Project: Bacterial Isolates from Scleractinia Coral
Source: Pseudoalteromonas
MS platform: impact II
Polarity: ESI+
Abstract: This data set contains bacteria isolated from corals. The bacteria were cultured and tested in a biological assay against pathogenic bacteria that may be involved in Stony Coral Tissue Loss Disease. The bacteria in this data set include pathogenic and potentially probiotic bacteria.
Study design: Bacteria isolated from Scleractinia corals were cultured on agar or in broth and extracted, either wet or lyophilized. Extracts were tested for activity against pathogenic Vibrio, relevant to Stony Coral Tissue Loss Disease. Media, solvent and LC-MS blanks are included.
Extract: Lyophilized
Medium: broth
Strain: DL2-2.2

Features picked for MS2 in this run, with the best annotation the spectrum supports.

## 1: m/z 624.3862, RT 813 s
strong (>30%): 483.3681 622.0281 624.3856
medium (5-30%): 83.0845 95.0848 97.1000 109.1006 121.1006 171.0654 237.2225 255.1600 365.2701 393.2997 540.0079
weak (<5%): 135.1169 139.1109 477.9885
Lipid PE 25:1;O2 (C30H58NO10P, [M+H]+); chains and positions are not fixed. Confidence 0.92.
Fragment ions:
- 83.0845 = C6H11+
- 95.0848 = C7H11+
- 97.1000 = C7H13+
- 109.1006 = C8H13+
- 121.1006 = C9H13+
- 171.0654 = C8H11O4+
- 255.1600 = C17H21NO+•
- 393.2997 = C24H41O4+
- 483.3681 = C28H51O6+ loss of C2H8NO4P
- 624.3856 = C30H59NO10P+ precursor

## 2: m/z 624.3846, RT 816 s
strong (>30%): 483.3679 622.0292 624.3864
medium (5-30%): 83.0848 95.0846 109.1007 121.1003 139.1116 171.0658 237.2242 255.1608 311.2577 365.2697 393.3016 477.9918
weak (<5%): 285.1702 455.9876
The ion is C30H59NO10P+. Confidence 0.95.
Fragment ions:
- 83.0848 = C6H11+
- 95.0846 = C7H11+
- 109.1007 = C8H13+
- 121.1003 = C9H13+
- 139.1116 = C9H15O+
- 311.2577 = C19H35O3+
- 483.3679 = C28H51O6+ loss of C2H8NO4P
- 624.3864 = C30H59NO10P+ precursor

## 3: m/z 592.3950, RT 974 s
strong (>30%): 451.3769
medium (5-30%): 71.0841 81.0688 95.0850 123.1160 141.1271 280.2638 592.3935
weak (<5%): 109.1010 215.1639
PE 25:1, C30H58NO8P, [M+H]+; phosphatidylethanolamine by its class-specific fragments.
Fragment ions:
- 81.0688 = C6H9+
- 95.0850 = C7H11+
- 109.1010 = C8H13+
- 123.1160 = C9H15+
- 141.1271 = C9H17O+
- 280.2638 = C18H34NO+
- 451.3769 = C28H51O4+ loss of C2H8NO4P
- 592.3935 = C30H59NO8P+ precursor

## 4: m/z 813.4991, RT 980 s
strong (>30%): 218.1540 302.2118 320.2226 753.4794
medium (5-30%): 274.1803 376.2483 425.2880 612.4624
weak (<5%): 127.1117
No confident match or formula.

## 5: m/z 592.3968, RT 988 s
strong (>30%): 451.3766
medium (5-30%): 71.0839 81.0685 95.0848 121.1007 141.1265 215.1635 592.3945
PE 25:1, C30H58NO8P, [M+H]+; phosphatidylethanolamine by its class-specific fragments.
Fragment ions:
- 81.0685 = C6H9+
- 95.0848 = C7H11+
- 121.1007 = C9H13+
- 141.1265 = C9H17O+
- 215.1635 = C12H23O3+
- 451.3766 = C28H51O4+ loss of C2H8NO4P
- 592.3945 = C30H59NO8P+ precursor

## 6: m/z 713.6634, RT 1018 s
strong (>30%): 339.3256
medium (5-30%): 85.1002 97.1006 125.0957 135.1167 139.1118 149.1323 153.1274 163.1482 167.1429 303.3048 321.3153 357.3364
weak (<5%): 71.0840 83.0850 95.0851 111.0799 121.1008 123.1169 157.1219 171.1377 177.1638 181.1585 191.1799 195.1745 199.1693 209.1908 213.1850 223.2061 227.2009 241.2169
The ion is C44H89O6+. Likely class: Fatty Acyls. Confidence 0.97.
Fragment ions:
- 83.0850 = C6H11+
- 85.1002 = C6H13+
- 95.0851 = C7H11+
- 97.1006 = C7H13+
- 111.0799 = C7H11O+
- 121.1008 = C9H13+
- 125.0957 = C8H13O+
- 139.1118 = C9H15O+
- 149.1323 = C11H17+
- 153.1274 = C10H17O+
- 163.1482 = C12H19+
- 167.1429 = C11H19O+
- 177.1638 = C13H21+
- 181.1585 = C12H21O+
- 195.1745 = C13H23O+
- 213.1850 = C13H25O2+
- 303.3048 = C22H39+
- 321.3153 = C22H41O+
- 339.3256 = C22H43O2+
- 357.3364 = C22H45O3+

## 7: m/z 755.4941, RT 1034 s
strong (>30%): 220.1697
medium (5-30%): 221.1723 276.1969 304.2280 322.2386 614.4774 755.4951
Not annotated.

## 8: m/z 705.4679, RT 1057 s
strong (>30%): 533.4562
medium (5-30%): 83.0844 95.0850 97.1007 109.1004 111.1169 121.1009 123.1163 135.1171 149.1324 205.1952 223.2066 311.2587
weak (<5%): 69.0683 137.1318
C37H70O10P+; most likely C37H69O10P as [M+H]+. No structure assigned. Likely class: Glycerophospholipids. Confidence 0.97.
Fragment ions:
- 83.0844 = C6H11+
- 95.0850 = C7H11+
- 97.1007 = C7H13+
- 109.1004 = C8H13+
- 111.1169 = C8H15+
- 121.1009 = C9H13+
- 123.1163 = C9H15+
- 137.1318 = C10H17+
- 149.1324 = C11H17+
- 205.1952 = C15H25+
- 533.4562 = C34H61O4+ loss of C3H9O6P

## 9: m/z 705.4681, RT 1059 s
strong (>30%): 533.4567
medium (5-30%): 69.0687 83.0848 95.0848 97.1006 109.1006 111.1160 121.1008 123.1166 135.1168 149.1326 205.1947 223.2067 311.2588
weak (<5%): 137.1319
C37H70O10P+; most likely C37H69O10P as [M+H]+. No structure assigned. Likely class: Glycerophospholipids. Confidence 0.97.
Fragment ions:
- 69.0687 = C5H9+
- 83.0848 = C6H11+
- 95.0848 = C7H11+
- 97.1006 = C7H13+
- 109.1006 = C8H13+
- 111.1160 = C8H15+
- 121.1008 = C9H13+
- 123.1166 = C9H15+
- 137.1319 = C10H17+
- 149.1326 = C11H17+
- 205.1947 = C15H25+
- 533.4567 = C34H61O4+ loss of C3H9O6P

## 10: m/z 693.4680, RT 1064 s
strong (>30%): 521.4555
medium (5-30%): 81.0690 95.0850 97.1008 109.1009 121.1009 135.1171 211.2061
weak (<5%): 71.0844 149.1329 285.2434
C36H70O10P+; most likely C36H69O10P as [M+H]+. No structure assigned. Likely class: Glycerophospholipids. Confidence 0.98.
Fragment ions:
- 71.0844 = C5H11+
- 81.0690 = C6H9+
- 95.0850 = C7H11+
- 97.1008 = C7H13+
- 109.1009 = C8H13+
- 121.1009 = C9H13+
- 521.4555 = C33H61O4+ loss of C3H9O6P

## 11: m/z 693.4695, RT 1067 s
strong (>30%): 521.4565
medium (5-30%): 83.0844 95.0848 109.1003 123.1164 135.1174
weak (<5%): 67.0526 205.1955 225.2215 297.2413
C36H70O10P+; most likely C36H69O10P as [M+H]+. No structure assigned. Likely class: Glycerophospholipids. Confidence 0.99.
Fragment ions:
- 83.0844 = C6H11+
- 95.0848 = C7H11+
- 109.1003 = C8H13+
- 123.1164 = C9H15+
- 297.2413 = C18H33O3+
- 521.4565 = C33H61O4+ loss of C3H9O6P

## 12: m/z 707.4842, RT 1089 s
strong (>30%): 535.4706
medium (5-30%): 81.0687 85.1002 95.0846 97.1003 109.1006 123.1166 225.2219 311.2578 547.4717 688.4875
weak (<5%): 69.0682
C37H72O10P+; most likely C37H71O10P as [M+H]+. No structure assigned. Likely class: Glycerophospholipids. Confidence 0.96.
Fragment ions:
- 81.0687 = C6H9+
- 85.1002 = C6H13+
- 95.0846 = C7H11+
- 97.1003 = C7H13+
- 109.1006 = C8H13+
- 123.1166 = C9H15+
- 311.2578 = C19H35O3+
- 535.4706 = C34H63O4+ loss of C3H9O6P
- 547.4717 = C35H63O4+ loss of C2H9O6P

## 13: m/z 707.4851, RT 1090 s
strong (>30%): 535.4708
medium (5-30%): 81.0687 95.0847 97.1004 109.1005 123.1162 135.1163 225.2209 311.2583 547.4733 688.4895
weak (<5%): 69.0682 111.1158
C37H72O10P+; most likely C37H71O10P as [M+H]+. No structure assigned. Confidence 0.97.
Fragment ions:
- 81.0687 = C6H9+
- 95.0847 = C7H11+
- 97.1004 = C7H13+
- 109.1005 = C8H13+
- 111.1158 = C8H15+
- 123.1162 = C9H15+
- 225.2209 = C15H29O+
- 311.2583 = C19H35O3+
- 535.4708 = C34H63O4+ loss of C3H9O6P

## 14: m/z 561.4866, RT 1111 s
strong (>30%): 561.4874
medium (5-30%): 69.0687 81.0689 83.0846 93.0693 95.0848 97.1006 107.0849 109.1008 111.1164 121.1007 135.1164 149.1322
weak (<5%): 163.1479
The ion is C36H65O4+. Likely class: Glycerolipids. Confidence 1.00.
Fragment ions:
- 69.0687 = C5H9+
- 81.0689 = C6H9+
- 83.0846 = C6H11+
- 93.0693 = C7H9+
- 95.0848 = C7H11+
- 97.1006 = C7H13+
- 107.0849 = C8H11+
- 109.1008 = C8H13+
- 111.1164 = C8H15+
- 121.1007 = C9H13+
- 149.1322 = C11H17+
- 163.1479 = C12H19+
- 561.4874 = C36H65O4+ precursor

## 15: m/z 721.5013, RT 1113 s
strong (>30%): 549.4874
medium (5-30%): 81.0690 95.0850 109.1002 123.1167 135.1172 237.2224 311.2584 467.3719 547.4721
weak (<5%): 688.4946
C38H74O10P+; most likely C38H73O10P as [M+H]+. No structure assigned. Likely class: Glycerophospholipids. Confidence 0.98.
Fragment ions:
- 81.0690 = C6H9+
- 95.0850 = C7H11+
- 109.1002 = C8H13+
- 123.1167 = C9H15+
- 311.2584 = C19H35O3+
- 467.3719 = C28H51O5+
- 547.4721 = C35H63O4+ loss of C3H11O6P
- 549.4874 = C35H65O4+ loss of C3H9O6P

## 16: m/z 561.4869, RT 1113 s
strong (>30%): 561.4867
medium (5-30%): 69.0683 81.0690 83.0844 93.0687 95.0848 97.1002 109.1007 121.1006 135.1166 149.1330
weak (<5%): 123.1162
The ion is C36H65O4+. Likely class: Glycerolipids. Confidence 1.00.
Fragment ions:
- 81.0690 = C6H9+
- 83.0844 = C6H11+
- 93.0687 = C7H9+
- 95.0848 = C7H11+
- 97.1002 = C7H13+
- 109.1007 = C8H13+
- 121.1006 = C9H13+
- 123.1162 = C9H15+
- 561.4867 = C36H65O4+ precursor

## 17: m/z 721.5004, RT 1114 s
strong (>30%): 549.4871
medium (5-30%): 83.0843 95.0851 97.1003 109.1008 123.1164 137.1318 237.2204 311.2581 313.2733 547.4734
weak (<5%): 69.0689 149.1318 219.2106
C38H74O10P+; most likely C38H73O10P as [M+H]+. No structure assigned. Confidence 0.93.
Fragment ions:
- 69.0689 = C5H9+
- 83.0843 = C6H11+
- 95.0851 = C7H11+
- 97.1003 = C7H13+
- 109.1008 = C8H13+
- 123.1164 = C9H15+
- 137.1318 = C10H17+
- 149.1318 = C11H17+
- 237.2204 = C16H29O+
- 311.2581 = C19H35O3+
- 313.2733 = C19H37O3+
- 549.4871 = C35H65O4+ loss of C3H9O6P

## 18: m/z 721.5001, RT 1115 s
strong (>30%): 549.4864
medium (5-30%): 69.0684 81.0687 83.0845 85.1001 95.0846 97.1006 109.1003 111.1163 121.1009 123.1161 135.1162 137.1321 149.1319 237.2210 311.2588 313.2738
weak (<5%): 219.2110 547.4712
C38H74O10P+; most likely C38H73O10P as [M+H]+. No structure assigned. Likely class: Glycerophospholipids. Confidence 0.95.
Fragment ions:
- 81.0687 = C6H9+
- 83.0845 = C6H11+
- 85.1001 = C6H13+
- 95.0846 = C7H11+
- 97.1006 = C7H13+
- 109.1003 = C8H13+
- 111.1163 = C8H15+
- 121.1009 = C9H13+
- 123.1161 = C9H15+
- 137.1321 = C10H17+
- 149.1319 = C11H17+
- 237.2210 = C16H29O+
- 313.2738 = C19H37O3+
- 549.4864 = C35H65O4+ loss of C3H9O6P
